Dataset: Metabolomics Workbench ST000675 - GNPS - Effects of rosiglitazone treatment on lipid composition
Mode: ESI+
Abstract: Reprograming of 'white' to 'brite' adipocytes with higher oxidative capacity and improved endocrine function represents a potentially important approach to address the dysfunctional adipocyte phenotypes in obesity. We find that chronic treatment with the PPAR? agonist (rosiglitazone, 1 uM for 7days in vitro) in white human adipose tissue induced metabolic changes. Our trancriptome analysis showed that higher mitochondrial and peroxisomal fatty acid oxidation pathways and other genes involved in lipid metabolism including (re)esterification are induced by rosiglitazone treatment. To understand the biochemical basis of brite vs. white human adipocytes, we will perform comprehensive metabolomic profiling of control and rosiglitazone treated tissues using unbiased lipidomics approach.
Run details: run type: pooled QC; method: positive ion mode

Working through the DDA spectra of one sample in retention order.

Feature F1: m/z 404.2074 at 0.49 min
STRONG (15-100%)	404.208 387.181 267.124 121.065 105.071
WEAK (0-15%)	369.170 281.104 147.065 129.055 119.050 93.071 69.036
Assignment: C22H30NO6+; most likely C22H26O6 as [M+NH4]+. No structure assigned. Estimated probability 0.99.
Candidates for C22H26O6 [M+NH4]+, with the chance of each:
- Cc1ccc(C2OC3COC(c4ccc(C)cc4)OC3C(C(O)CO)O2)cc1 0.47
- Cc1cccc(C2OC3COC(c4cccc(C)c4)OC3C(C(O)CO)O2)c1 0.06
- Cc1ccccc1C1OC2COC(c3ccccc3C)OC2C(C(O)CO)O1 0.05
- Cc1ccc(C2OCC(C3OC(c4ccc(C)cc4)OC3C(O)CO)O2)cc1 0.04
- something else 0.38
Assigned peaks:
- 93.071 C7H9+
- 121.065 C8H9O+
- 129.055 C6H9O3+
- 147.065 C6H11O4+
- 267.124 C14H19O5+
- 387.181 C22H27O6+ loss of NH3
- 404.208 C22H30NO6+ (precursor)

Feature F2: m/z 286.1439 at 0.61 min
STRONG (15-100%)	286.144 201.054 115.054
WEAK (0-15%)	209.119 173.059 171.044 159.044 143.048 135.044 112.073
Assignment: [M+H]+ of Piperine (C17H19NO3); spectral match. O=C(C=CC=Cc1ccc2c(c1)OCO2)N1CCCCC1.
Assigned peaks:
- 115.054 C9H7+
- 135.044 C8H7O2+
- 159.044 C10H7O2+
- 171.044 C11H7O2+
- 173.059 C11H9O2+
- 201.054 C12H9O3+ loss of C5H11N
- 286.144 C17H20NO3+ (precursor)

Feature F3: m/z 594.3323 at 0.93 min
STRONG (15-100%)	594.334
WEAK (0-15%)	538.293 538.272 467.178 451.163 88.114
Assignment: No confident match or formula.

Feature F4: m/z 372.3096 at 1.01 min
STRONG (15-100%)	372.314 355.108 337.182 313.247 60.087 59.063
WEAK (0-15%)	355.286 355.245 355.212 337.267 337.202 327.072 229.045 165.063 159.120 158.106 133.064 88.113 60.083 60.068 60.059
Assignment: Unknown.

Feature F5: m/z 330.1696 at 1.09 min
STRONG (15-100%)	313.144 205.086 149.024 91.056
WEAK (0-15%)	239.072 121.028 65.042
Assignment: [M+NH4]+ of C19H20O4: Benzyl butyl phthalate, CCCCOC(=O)c1ccccc1C(=O)OCc1ccccc1, or an isomer much like it. Estimated probability 0.99.
Candidates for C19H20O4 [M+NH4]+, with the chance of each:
- Benzyl butyl phthalate, CCCCOC(=O)c1ccccc1C(=O)OCc1ccccc1 0.99
- something else 0.01
Assigned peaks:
- 91.056 C7H7+
- 121.028 C7H5O2+
- 149.024 C8H5O3+
- 205.086 C12H13O3+
- 313.144 C19H21O4+ loss of NH3

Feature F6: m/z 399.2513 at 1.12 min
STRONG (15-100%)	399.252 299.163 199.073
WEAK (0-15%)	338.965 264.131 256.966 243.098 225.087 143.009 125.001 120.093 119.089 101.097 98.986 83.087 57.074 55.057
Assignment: Neutral formula C18H39O7P ([M+H]+); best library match Tri(butoxyethyl)phosphate, SMILES CCCCOCCOP(=O)(OCCOCCCC)OCCOCCCC.
Assigned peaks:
- 83.087 C6H11+
- 101.097 C6H13O+
- 125.001 C2H6O4P+
- 199.073 C6H16O5P+
- 299.163 C12H28O6P+
- 399.252 C18H40O7P+ (precursor)

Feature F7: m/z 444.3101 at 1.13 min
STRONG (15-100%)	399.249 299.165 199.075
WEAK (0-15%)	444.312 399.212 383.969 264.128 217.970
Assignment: No annotation.

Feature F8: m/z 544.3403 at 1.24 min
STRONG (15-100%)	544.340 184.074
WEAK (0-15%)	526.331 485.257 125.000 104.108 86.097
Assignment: LPC 20:4, C28H50NO7P, [M+H]+; lysophosphatidylcholine by its class-specific fragments.
Assigned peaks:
- 86.097 C5H12N+
- 104.108 C5H14NO+
- 125.000 C2H6O4P+
- 184.074 C5H15NO4P+
- 526.331 C28H49NO6P+ loss of H2O
- 544.340 C28H51NO7P+ (precursor)
